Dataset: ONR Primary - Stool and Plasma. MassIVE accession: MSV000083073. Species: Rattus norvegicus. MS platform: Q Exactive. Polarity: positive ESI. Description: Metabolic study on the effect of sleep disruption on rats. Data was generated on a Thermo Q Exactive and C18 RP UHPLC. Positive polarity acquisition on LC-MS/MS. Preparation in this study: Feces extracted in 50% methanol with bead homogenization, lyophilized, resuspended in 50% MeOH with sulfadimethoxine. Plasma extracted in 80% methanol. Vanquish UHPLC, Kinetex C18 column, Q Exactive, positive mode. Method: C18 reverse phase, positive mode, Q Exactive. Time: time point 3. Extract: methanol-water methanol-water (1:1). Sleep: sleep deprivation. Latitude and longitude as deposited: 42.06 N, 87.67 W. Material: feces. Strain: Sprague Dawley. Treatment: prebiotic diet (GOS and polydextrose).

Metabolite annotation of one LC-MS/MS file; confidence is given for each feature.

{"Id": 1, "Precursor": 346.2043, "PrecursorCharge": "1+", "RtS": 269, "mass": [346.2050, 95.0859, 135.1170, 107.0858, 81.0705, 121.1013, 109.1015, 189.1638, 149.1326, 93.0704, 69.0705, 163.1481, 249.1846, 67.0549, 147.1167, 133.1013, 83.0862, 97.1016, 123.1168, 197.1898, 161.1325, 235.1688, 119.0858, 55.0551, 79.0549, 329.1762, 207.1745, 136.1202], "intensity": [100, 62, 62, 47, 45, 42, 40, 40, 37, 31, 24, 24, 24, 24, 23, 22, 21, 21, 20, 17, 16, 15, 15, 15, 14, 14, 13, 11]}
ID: Best ion formula, uncertain: C17H32NO4S+.
Assigned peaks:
55.0551 = C4H7+
67.0549 = C5H7+
69.0705 = C5H9+
79.0549 = C6H7+
81.0705 = C6H9+
83.0862 = C6H11+
93.0704 = C7H9+
95.0859 = C7H11+
97.1016 = C7H13+
107.0858 = C8H11+
109.1015 = C8H13+
119.0858 = C9H11+
121.1013 = C9H13+
123.1168 = C9H15+
133.1013 = C10H13+
135.1170 = C10H15+
147.1167 = C11H15+ (loss of C6H17NO4S)
149.1326 = C11H17+ (loss of C6H15NO4S)
161.1325 = C12H17+ (loss of C5H15NO4S)
163.1481 = C12H19+ (loss of C5H13NO4S)
189.1638 = C14H21+ (loss of C3H11NO4S)
197.1898 = C13H25O+ (loss of C4H7NO3S)
207.1745 = C14H23O+ (loss of C3H9NO3S)
235.1688 = C15H23O2+ (loss of C2H9NO2S)
249.1846 = C16H25O2+ (loss of CH7NO2S)
346.2050 = C17H32NO4S+ precursor

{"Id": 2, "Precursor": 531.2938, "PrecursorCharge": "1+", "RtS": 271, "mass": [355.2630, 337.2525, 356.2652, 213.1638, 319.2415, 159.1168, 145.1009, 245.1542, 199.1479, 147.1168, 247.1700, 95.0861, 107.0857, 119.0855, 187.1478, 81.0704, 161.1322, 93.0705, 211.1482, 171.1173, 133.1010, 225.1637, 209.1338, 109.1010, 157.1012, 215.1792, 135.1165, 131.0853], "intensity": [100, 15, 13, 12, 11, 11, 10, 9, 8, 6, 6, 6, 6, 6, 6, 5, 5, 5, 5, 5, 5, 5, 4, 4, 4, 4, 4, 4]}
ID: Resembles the [M+H-2H2O]+ spectrum of 23-carboxy-7-hydroxy-24-norcholan-3-yl b-D-glucopyranosiduronic acid (CC(CCC(=O)O)C1CCC2C3C(O)CC4CC(OC5OC(C(=O)O)C(O)C(O)C5O)CCC4(C)C3CCC12C, m/z 533.3109); the precursor differs by -H2. Ion formula C30H43O8+. The link is tentative.
Assigned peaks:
93.0705 = C7H9+
95.0861 = C7H11+
107.0857 = C8H11+
109.1010 = C8H13+
119.0855 = C9H11+
131.0853 = C10H11+
133.1010 = C10H13+
135.1165 = C10H15+
145.1009 = C11H13+
147.1168 = C11H15+
157.1012 = C12H13+
159.1168 = C12H15+
161.1322 = C12H17+
187.1478 = C14H19+
199.1479 = C15H19+
211.1482 = C16H19+
213.1638 = C16H21+
215.1792 = C16H23+
245.1542 = C16H21O2+
247.1700 = C16H23O2+
319.2415 = C24H31+
337.2525 = C24H33O+ (loss of C6H10O7)
355.2630 = C24H35O2+ (loss of C6H8O6)

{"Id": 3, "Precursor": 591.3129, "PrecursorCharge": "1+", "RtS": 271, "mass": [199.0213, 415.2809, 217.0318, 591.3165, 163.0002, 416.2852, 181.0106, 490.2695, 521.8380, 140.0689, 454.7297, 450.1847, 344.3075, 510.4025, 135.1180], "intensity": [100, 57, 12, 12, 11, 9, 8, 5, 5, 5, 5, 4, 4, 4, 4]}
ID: Ion C30H48NaO10+, likely [M+Na]+ of C30H48O10; structure open.
Assigned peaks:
163.0002 = C6H4NaO4+
181.0106 = C6H6NaO5+
199.0213 = C6H8NaO6+
217.0318 = C6H10NaO7+
415.2809 = C24H40NaO4+ (loss of C6H8O6)
591.3165 = C30H48NaO10+ precursor
Structure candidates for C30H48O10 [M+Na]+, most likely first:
chenodeoxycholoyl-24-O-(beta-glucuronate), CC(CCC(=O)OC1OC(C(=O)O)C(O)C(O)C1O)C1CCC2C3C(O)CC4CC(O)CCC4(C)C3CCC12C, p=0.18
hyodeoxycholate 6-O-(beta-glucuronate), CC(CCC(=O)O)C1CCC2C3CC(OC4OC(C(=O)O)C(O)C(O)C4O)C4CC(O)CCC4(C)C3CCC12C, p=0.10
CC(CCC(=O)O)C1CCC2C3C(O)CC4CC(OC5OC(C(=O)O)C(O)C(O)C5O)CCC4(C)C3CCC12C, p=0.07
deoxycholoyl-24-O-(beta-glucuronate), CC(CCC(=O)OC1OC(C(=O)O)C(O)C(O)C1O)C1CCC2C3CCC4CC(O)CCC4(C)C3CC(O)C12C, p=0.07
not listed, p=0.58

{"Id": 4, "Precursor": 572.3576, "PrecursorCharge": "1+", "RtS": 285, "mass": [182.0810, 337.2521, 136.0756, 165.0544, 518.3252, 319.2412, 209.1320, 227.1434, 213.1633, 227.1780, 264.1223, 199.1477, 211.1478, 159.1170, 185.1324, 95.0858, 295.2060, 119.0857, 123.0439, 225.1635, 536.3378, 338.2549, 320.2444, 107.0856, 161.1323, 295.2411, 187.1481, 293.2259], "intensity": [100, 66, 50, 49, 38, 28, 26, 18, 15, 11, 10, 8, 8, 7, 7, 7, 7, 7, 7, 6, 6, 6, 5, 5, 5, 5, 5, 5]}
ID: Putatively Tyr-CA (C33H49NO7, [M+H]+): CC(CCC(=O)NC(Cc1ccc(O)cc1)C(=O)O)C1CCC2C3C(O)CC4CC(O)CCC4(C)C3CC(O)C12C.
Assigned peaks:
95.0858 = C7H11+
107.0856 = C8H11+
119.0857 = C9H11+
123.0439 = C7H7O2+
136.0756 = C8H10NO+ tyrosine immonium
159.1170 = C12H15+
161.1323 = C12H17+
165.0544 = C9H9O3+ (piece *C(Cc1ccc(O)cc1)C(=O)O)
182.0810 = C9H12NO3+ (piece *NC(Cc1ccc(O)cc1)C(=O)O)
185.1324 = C14H17+
199.1477 = C15H19+
209.1320 = C16H17+
211.1478 = C16H19+
213.1633 = C16H21+
225.1635 = C17H21+
227.1434 = C16H19O+
264.1223 = C14H18NO4+ (piece *C(C)CCC(=O)NC(Cc1ccc(O)cc1)C(=O)O)
293.2259 = C22H29+
295.2060 = C21H27O+
295.2411 = C22H31+
319.2412 = C24H31+
337.2521 = C24H33O+
518.3252 = C33H44NO4+ (loss of 3 H2O)
536.3378 = C33H46NO5+ (loss of 2 H2O)

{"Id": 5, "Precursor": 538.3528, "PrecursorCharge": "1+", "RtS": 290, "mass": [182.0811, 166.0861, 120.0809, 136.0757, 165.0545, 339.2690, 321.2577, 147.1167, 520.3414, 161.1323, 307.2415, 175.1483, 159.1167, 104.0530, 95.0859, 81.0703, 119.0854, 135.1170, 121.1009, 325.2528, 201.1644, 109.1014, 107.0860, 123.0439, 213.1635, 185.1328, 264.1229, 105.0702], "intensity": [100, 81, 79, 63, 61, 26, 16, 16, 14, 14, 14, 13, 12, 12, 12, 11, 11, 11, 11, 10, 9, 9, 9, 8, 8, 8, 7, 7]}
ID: Composition C33H48NO5+; not identified further.
Assigned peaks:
81.0703 = C6H9+
95.0859 = C7H11+
105.0702 = C8H9+
107.0860 = C8H11+
109.1014 = C8H13+
119.0854 = C9H11+
120.0809 = C8H10N+
121.1009 = C9H13+
123.0439 = C7H7O2+
135.1170 = C10H15+
136.0757 = C8H10NO+
147.1167 = C11H15+
159.1167 = C12H15+
161.1323 = C12H17+
165.0545 = C9H9O3+
166.0861 = C9H12NO2+
175.1483 = C13H19+
182.0811 = C9H12NO3+
185.1328 = C14H17+
201.1644 = C15H21+
213.1635 = C16H21+
264.1229 = C14H18NO4+
307.2415 = C23H31+
321.2577 = C24H33+
325.2528 = C23H33O+
339.2690 = C24H35O+ (loss of C9H13NO4)
520.3414 = C33H46NO4+ (loss of H2O)

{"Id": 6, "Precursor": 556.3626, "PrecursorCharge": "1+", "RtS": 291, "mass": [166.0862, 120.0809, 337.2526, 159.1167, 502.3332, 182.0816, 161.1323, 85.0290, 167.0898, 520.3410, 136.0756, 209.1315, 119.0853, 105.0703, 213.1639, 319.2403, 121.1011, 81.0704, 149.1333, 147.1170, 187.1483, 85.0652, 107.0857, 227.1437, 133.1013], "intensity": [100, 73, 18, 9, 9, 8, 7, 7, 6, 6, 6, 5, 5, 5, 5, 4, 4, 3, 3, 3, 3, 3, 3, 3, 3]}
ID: [M+H]+ of C33H49NO6: Phe-CA, CC(CCC(=O)NC(Cc1ccccc1)C(=O)O)C1CCC2C3C(O)CC4CC(O)CCC4(C)C3CC(O)C12C, or an isomer much like it. Likely class: Steroids and steroid derivatives.
Assigned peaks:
85.0290 = C4H5O2+
105.0703 = C8H9+
119.0853 = C9H11+
120.0809 = C8H10N+
121.1011 = C9H13+
136.0756 = C8H10NO+
159.1167 = C12H15+
161.1323 = C12H17+
166.0862 = C9H12NO2+
182.0816 = C9H12NO3+
213.1639 = C16H21+
337.2526 = C24H33O+
502.3332 = C33H44NO3+ (loss of 3 H2O)
520.3410 = C33H46NO4+ (loss of 2 H2O)

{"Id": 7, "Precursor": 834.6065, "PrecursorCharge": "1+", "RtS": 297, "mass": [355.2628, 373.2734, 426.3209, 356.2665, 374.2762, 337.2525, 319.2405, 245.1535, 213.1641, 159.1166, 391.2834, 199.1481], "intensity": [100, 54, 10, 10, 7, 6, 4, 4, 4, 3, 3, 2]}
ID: Composition C48H84NO10+; not identified further.
Assigned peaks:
337.2525 = C24H33O+
355.2628 = C24H35O2+
373.2734 = C24H37O3+
426.3209 = C24H44NO5+

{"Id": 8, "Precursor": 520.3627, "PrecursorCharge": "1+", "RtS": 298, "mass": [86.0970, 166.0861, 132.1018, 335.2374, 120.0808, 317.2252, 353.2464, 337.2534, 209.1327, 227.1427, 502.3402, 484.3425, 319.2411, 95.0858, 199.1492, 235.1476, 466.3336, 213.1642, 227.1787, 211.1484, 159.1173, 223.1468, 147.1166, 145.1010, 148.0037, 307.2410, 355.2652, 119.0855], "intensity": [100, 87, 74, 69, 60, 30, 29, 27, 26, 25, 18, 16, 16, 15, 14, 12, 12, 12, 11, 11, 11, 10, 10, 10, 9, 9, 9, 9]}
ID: Composition C30H50NO6+; not identified further.
Assigned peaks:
86.0970 = C5H12N+
95.0858 = C7H11+
119.0855 = C9H11+
120.0808 = C8H10N+
132.1018 = C6H14NO2+
145.1010 = C11H13+
147.1166 = C11H15+
159.1173 = C12H15+
166.0861 = C9H12NO2+
199.1492 = C15H19+
209.1327 = C16H17+
211.1484 = C16H19+
213.1642 = C16H21+
227.1427 = C16H19O+
227.1787 = C17H23+
235.1476 = C18H19+
466.3336 = C30H44NO3+ (loss of 3 H2O)
484.3425 = C30H46NO4+ (loss of 2 H2O)

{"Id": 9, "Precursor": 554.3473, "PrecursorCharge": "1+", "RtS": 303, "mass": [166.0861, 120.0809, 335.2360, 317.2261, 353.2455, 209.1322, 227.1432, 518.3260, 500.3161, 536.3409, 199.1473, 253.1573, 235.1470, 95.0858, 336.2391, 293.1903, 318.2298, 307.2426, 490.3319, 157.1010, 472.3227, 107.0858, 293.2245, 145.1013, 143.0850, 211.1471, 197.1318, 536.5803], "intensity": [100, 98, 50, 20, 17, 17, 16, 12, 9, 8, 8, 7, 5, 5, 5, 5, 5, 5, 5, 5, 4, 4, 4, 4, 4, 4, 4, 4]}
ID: Composition C33H48NO6+; not identified further. Likely class: Steroids and steroid derivatives.
Assigned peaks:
95.0858 = C7H11+
107.0858 = C8H11+
120.0809 = C8H10N+
145.1013 = C11H13+
157.1010 = C12H13+
166.0861 = C9H12NO2+
209.1322 = C16H17+
227.1432 = C16H19O+
293.1903 = C21H25O+
307.2426 = C23H31+
317.2261 = C24H29+
335.2360 = C24H31O+
472.3227 = C32H42NO2+ (loss of CH6O4)
490.3319 = C32H44NO3+ (loss of CH2O2 + H2O)
500.3161 = C33H42NO3+ (loss of 3 H2O)
518.3260 = C33H44NO4+ (loss of 2 H2O)

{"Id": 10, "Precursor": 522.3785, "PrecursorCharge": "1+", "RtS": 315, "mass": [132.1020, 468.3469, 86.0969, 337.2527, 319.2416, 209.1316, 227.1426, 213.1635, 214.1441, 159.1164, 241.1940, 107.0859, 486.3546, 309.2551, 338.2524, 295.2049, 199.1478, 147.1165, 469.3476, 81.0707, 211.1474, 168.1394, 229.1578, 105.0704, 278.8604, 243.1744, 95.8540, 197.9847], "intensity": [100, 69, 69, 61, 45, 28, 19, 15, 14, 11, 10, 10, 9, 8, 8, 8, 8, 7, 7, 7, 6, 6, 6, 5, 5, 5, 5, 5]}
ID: [M+H]+ of C30H51NO6: Leucocholic acid, CC(C)CC(NC(=O)CCC(C)C1CCC2C3C(O)CC4CC(O)CCC4(C)C3CC(O)C12C)C(=O)O, or an isomer much like it.
Assigned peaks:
81.0707 = C6H9+
86.0969 = C5H12N+
105.0704 = C8H9+
107.0859 = C8H11+
132.1020 = C6H14NO2+
147.1165 = C11H15+
159.1164 = C12H15+
168.1394 = C10H18NO+
199.1478 = C15H19+
211.1474 = C16H19+
213.1635 = C16H21+
214.1441 = C11H20NO3+
227.1426 = C16H19O+
243.1744 = C17H23O+
468.3469 = C30H46NO3+ (loss of 3 H2O)
Structure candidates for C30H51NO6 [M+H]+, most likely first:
Leucocholic acid, CC(C)CC(NC(=O)CCC(C)C1CCC2C3C(O)CC4CC(O)CCC4(C)C3CC(O)C12C)C(=O)O, p=0.08
Ile-CA, CCC(C)C(NC(=O)CCC(C)C1CCC2C3C(O)CC4CC(O)CCC4(C)C3CC(O)C12C)C(=O)O, p=0.06
CC(CCC(=O)NCCCCCC(=O)O)C1CCC2C3C(O)CC4CC(O)CCC4(C)C3CC(O)C12C, p=0.06
CCC(C)C(NC(=O)CCC(C)C1CCC2C3CC(O)C4CC(O)CCC4(C)C3CC(O)C12C)C(=O)O, p=0.03
COC(=O)C(NC(=O)CCC(C)C1CCC2C3C(O)CC4CC(O)CCC4(C)C3CC(O)C12C)C(C)C, p=0.03
not listed, p=0.74

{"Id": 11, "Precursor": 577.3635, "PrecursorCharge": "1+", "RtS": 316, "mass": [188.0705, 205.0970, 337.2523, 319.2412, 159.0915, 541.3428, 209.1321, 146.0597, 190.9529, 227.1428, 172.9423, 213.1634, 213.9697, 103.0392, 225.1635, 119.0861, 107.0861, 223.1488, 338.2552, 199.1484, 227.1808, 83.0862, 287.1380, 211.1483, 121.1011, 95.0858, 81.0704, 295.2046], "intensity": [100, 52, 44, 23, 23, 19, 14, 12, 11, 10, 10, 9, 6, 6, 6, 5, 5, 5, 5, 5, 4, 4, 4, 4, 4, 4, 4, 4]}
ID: Composition C35H49N2O5+; not identified further.
Assigned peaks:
81.0704 = C6H9+
83.0862 = C6H11+
95.0858 = C7H11+
103.0392 = C4H7O3+
107.0861 = C8H11+
119.0861 = C9H11+
121.1011 = C9H13+
146.0597 = C9H8NO+
159.0915 = C10H11N2+
188.0705 = C11H10NO2+
199.1484 = C15H19+
205.0970 = C11H13N2O2+
209.1321 = C16H17+
211.1483 = C16H19+
213.1634 = C16H21+
223.1488 = C17H19+
225.1635 = C17H21+
227.1428 = C16H19O+
287.1380 = C16H19N2O3+
319.2412 = C24H31+
337.2523 = C24H33O+
541.3428 = C35H45N2O3+ (loss of 2 H2O)

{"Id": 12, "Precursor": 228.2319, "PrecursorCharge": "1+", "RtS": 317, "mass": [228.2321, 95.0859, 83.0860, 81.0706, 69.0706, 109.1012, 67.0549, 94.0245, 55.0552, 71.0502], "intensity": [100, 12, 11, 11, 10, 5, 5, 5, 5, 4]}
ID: Composition C14H30NO+; not identified further.
Assigned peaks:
55.0552 = C4H7+ (loss of C10H23NO)
67.0549 = C5H7+ (loss of C9H23NO)
69.0706 = C5H9+ (loss of C9H21NO)
71.0502 = C4H7O+ (loss of C10H23N)
81.0706 = C6H9+ (loss of C8H21NO)
83.0860 = C6H11+ (loss of C8H19NO)
95.0859 = C7H11+ (loss of C7H19NO)
109.1012 = C8H13+ (loss of C6H17NO)
228.2321 = C14H30NO+ precursor

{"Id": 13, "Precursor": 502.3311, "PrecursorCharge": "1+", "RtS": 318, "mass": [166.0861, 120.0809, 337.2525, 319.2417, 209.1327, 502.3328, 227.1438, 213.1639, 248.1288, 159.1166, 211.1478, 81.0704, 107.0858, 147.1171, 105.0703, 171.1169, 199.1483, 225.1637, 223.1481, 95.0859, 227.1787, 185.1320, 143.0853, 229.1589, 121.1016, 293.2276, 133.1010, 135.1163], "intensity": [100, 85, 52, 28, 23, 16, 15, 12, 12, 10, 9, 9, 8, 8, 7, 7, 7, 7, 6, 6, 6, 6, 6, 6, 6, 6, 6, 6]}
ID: Level 3: related to the [M+H-2H2O]+ ion of Phenylalanine conjugated chenodeoxycholic acid, CC(CCC(=O)NC(Cc1ccccc1)C(=O)O)C1CCC2C3C(O)CC4CC(O)CCC4(C)C3CCC12C, with -H2 (-2.0157 Da). Ion formula C33H44NO3+. Treat the relationship as a lead only.
Assigned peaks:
81.0704 = C6H9+
95.0859 = C7H11+
105.0703 = C8H9+
107.0858 = C8H11+
120.0809 = C8H10N+
121.1016 = C9H13+
133.1010 = C10H13+
135.1163 = C10H15+
143.0853 = C11H11+
147.1171 = C11H15+
159.1166 = C12H15+
166.0861 = C9H12NO2+
171.1169 = C13H15+
185.1320 = C14H17+
199.1483 = C15H19+
209.1327 = C16H17+
211.1478 = C16H19+
213.1639 = C16H21+
223.1481 = C17H19+
225.1637 = C17H21+
227.1438 = C16H19O+
227.1787 = C17H23+
229.1589 = C16H21O+
248.1288 = C14H18NO3+
319.2417 = C24H31+ (loss of C9H13NO3)
337.2525 = C24H33O+ (loss of C9H11NO2)
502.3328 = C33H44NO3+ precursor

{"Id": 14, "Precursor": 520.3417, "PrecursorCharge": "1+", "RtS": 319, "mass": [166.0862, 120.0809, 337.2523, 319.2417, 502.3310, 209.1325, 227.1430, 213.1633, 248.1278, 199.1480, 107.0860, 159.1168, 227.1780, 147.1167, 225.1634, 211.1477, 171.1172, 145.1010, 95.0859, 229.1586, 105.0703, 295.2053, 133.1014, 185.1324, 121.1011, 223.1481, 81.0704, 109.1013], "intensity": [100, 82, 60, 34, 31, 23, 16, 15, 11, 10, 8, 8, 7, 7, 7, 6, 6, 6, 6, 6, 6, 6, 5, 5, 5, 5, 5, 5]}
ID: Neutral formula C33H49NO6 ([M+H-2H2O]+); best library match Phe-CA, SMILES CC(CCC(=O)NC(Cc1ccccc1)C(=O)O)C1CCC2C3C(O)CC4CC(O)CCC4(C)C3CC(O)C12C. Could also be Phe-gMCA (CC(CCC(=O)NC(Cc1ccccc1)C(=O)O)C1CCC2C3C(O)C(O)C4CC(O)CCC4(C)C3CCC12C).
Assigned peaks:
95.0859 = C7H11+
105.0703 = C8H9+
107.0860 = C8H11+
120.0809 = C8H10N+
121.1011 = C9H13+
133.1014 = C10H13+
145.1010 = C11H13+
147.1167 = C11H15+
159.1168 = C12H15+
166.0862 = C9H12NO2+
171.1172 = C13H15+
185.1324 = C14H17+
199.1480 = C15H19+
209.1325 = C16H17+
211.1477 = C16H19+
213.1633 = C16H21+
223.1481 = C17H19+
225.1634 = C17H21+
227.1430 = C16H19O+
229.1586 = C16H21O+
248.1278 = C14H18NO3+
295.2053 = C21H27O+
319.2417 = C24H31+
337.2523 = C24H33O+ (loss of C9H13NO3)
502.3310 = C33H44NO3+ (loss of H2O)

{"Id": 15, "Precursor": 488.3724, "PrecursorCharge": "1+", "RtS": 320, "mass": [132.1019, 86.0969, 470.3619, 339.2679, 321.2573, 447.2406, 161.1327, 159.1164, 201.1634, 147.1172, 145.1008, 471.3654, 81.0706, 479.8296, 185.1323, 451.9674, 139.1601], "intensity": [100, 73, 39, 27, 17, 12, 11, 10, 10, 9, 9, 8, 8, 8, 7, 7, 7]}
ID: Composition C30H50NO4+; not identified further.
Assigned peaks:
81.0706 = C6H9+
86.0969 = C5H12N+
132.1019 = C6H14NO2+
145.1008 = C11H13+
147.1172 = C11H15+
159.1164 = C12H15+
161.1327 = C12H17+
185.1323 = C14H17+
201.1634 = C15H21+
339.2679 = C24H35O+ (loss of C6H15NO3)
470.3619 = C30H48NO3+ (loss of H2O)

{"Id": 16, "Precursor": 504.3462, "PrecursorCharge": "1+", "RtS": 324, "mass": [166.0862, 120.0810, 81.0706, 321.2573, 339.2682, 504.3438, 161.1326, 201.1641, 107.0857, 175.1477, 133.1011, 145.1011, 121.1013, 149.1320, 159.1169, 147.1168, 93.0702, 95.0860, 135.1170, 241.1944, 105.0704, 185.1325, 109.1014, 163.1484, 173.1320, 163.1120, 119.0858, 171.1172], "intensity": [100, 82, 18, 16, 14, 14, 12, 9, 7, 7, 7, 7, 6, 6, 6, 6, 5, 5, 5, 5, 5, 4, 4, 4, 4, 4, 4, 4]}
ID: [M+H-2H2O]+ of C33H49NO5: Phe-DCA, CC(CCC(=O)NC(Cc1ccccc1)C(=O)O)C1CCC2C3CCC4CC(O)CCC4(C)C3CC(O)C12C, or an isomer much like it.
Assigned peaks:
81.0706 = C6H9+
93.0702 = C7H9+
95.0860 = C7H11+
105.0704 = C8H9+
107.0857 = C8H11+
109.1014 = C8H13+
119.0858 = C9H11+
120.0810 = C8H10N+
121.1013 = C9H13+
133.1011 = C10H13+
135.1170 = C10H15+
145.1011 = C11H13+
147.1168 = C11H15+
149.1320 = C11H17+
159.1169 = C12H15+
161.1326 = C12H17+
163.1120 = C11H15O+
163.1484 = C12H19+
166.0862 = C9H12NO2+
173.1320 = C13H17+
175.1477 = C13H19+
185.1325 = C14H17+
201.1641 = C15H21+
241.1944 = C18H25+
321.2573 = C24H33+ (loss of C9H13NO3)
339.2682 = C24H35O+ (loss of C9H11NO2)
504.3438 = C33H46NO3+ precursor
Structure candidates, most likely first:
Phe-DCA, CC(CCC(=O)NC(Cc1ccccc1)C(=O)O)C1CCC2C3CCC4CC(O)CCC4(C)C3CC(O)C12C as [M+H-2H2O]+, p=0.32
CC(CCC(=O)NC(Cc1ccccc1)C(=O)O)C1CCC2C3CC=C4CC(O)CCC4(C)C3CCC12C as [M+H-H2O]+, p=0.11
CC(CCC(=O)NC(Cc1ccccc1)C(=O)O)C1CCC2C3C(O)CC4CCCCC4(C)C3CC(O)C12C as [M+H-2H2O]+ (in silico), p=0.03
not listed, p=0.54

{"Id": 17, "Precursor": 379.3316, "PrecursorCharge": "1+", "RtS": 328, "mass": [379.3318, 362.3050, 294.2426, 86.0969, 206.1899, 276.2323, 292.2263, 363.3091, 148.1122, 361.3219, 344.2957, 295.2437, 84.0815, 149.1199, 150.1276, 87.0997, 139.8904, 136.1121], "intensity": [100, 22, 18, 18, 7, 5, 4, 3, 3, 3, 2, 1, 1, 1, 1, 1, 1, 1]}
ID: Composition C23H43N2O2+; not identified further.
Assigned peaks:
84.0815 = C5H10N+
86.0969 = C5H12N+
148.1122 = C10H14N+
150.1276 = C10H16N+
206.1899 = C14H24N+ (loss of C9H19NO2)
276.2323 = C18H30NO+ (loss of C5H13NO)
292.2263 = C18H30NO2+ (loss of C5H13N)
294.2426 = C18H32NO2+ (loss of C5H11N)
344.2957 = C23H38NO+ (loss of H2O + NH3)
361.3219 = C23H41N2O+ (loss of H2O)
362.3050 = C23H40NO2+ (loss of NH3)
379.3318 = C23H43N2O2+ precursor

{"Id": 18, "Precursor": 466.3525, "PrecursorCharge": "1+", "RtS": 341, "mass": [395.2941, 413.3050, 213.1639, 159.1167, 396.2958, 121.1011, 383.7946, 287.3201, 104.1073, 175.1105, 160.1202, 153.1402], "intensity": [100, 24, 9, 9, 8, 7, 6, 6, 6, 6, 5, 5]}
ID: Composition C27H48NO5+; not identified further. Likely class: Steroids and steroid derivatives.
Assigned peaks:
121.1011 = C9H13+
159.1167 = C12H15+
213.1639 = C16H21+
395.2941 = C27H39O2+ (loss of H9NO3)
413.3050 = C27H41O3+ (loss of 2 H2O + NH3)
Structure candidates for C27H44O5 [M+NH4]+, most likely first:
CC(=CCCC(C)C1CCC2C3C(O)CC4CC(O)CCC4(C)C3CC(O)C12C)C(=O)O, p=0.30
C=CCC1C(O)C2C(CC(O)C3(C)C(C(C)CCC(=O)O)CCC23)C2(C)CCC(O)CC12, p=0.05
not listed, p=0.65

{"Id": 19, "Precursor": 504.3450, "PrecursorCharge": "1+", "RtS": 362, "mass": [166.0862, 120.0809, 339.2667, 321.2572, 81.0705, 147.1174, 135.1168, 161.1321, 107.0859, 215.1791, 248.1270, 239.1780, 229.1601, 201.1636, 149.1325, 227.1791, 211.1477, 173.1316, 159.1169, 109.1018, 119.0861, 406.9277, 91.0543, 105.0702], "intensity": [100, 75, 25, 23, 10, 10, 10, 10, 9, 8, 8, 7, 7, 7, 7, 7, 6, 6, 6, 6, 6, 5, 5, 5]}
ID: Composition C33H46NO3+; not identified further.
Assigned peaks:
81.0705 = C6H9+
91.0543 = C7H7+
105.0702 = C8H9+
107.0859 = C8H11+
109.1018 = C8H13+
119.0861 = C9H11+
120.0809 = C8H10N+
135.1168 = C10H15+
147.1174 = C11H15+
149.1325 = C11H17+
159.1169 = C12H15+
161.1321 = C12H17+
166.0862 = C9H12NO2+
201.1636 = C15H21+
211.1477 = C16H19+
215.1791 = C16H23+
227.1791 = C17H23+
321.2572 = C24H33+ (loss of C9H13NO3)

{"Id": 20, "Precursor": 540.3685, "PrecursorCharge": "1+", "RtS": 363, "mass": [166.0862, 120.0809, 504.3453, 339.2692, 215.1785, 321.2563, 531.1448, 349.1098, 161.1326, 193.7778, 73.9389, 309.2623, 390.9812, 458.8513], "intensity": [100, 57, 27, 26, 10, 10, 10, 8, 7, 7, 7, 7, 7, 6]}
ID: [M+H]+ of C33H49NO5: Phenylalanine conjugated chenodeoxycholic acid, CC(CCC(=O)NC(Cc1ccccc1)C(=O)O)C1CCC2C3C(O)CC4CC(O)CCC4(C)C3CCC12C, or an isomer much like it.
Assigned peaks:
120.0809 = C8H10N+
161.1326 = C12H17+
166.0862 = C9H12NO2+
339.2692 = C24H35O+
Structure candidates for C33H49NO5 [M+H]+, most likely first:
Phe-DCA, CC(CCC(=O)NC(Cc1ccccc1)C(=O)O)C1CCC2C3CCC4CC(O)CCC4(C)C3CC(O)C12C, p=0.30
Phenylalanine conjugated chenodeoxycholic acid, CC(CCC(=O)NC(Cc1ccccc1)C(=O)O)C1CCC2C3C(O)CC4CC(O)CCC4(C)C3CCC12C, p=0.05
not listed, p=0.65

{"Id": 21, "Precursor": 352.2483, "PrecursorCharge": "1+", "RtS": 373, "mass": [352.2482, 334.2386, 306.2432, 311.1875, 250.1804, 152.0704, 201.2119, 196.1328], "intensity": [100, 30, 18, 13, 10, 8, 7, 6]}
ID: Composition C20H34NO4+; not identified further.
Assigned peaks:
152.0704 = C8H10NO2+
196.1328 = C11H18NO2+ (loss of C9H16O2)
250.1804 = C15H24NO2+ (loss of C5H10O2)
306.2432 = C19H32NO2+ (loss of CH2O2)
334.2386 = C20H32NO3+ (loss of H2O)
352.2482 = C20H34NO4+ precursor
Structure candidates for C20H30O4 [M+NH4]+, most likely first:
C=C1C(O)C23CCC4C(C)(C(=O)O)CCCC4(C)C2CCC1(O)C3, p=0.11
not listed, p=0.89

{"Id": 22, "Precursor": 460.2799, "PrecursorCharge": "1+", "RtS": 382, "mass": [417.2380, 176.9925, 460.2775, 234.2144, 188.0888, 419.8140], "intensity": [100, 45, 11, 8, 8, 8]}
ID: Composition C21H44NNaO6P+; not identified further.
Assigned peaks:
176.9925 = C3H7NaO5P+
417.2380 = C19H39NaO6P+ (loss of C2H5N)
460.2775 = C21H44NNaO6P+ precursor

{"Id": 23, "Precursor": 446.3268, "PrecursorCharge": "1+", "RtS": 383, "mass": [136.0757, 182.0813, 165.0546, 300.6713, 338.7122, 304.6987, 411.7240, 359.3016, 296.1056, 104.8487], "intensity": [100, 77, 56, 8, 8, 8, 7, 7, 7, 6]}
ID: Composition C27H44NO4+; not identified further.
Assigned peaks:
136.0757 = C8H10NO+
165.0546 = C9H9O3+
182.0813 = C9H12NO3+

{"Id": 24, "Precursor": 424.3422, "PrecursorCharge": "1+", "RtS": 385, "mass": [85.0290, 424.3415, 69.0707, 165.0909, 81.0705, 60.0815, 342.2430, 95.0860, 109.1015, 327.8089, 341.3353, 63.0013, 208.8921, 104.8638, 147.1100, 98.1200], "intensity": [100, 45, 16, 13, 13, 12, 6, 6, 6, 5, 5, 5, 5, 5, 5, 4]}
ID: Composition C25H46NO4+; not identified further.
Assigned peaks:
60.0815 = C3H10N+
69.0707 = C5H9+
81.0705 = C6H9+
85.0290 = C4H5O2+
95.0860 = C7H11+
109.1015 = C8H13+
165.0909 = C10H13O2+
424.3415 = C25H46NO4+ precursor
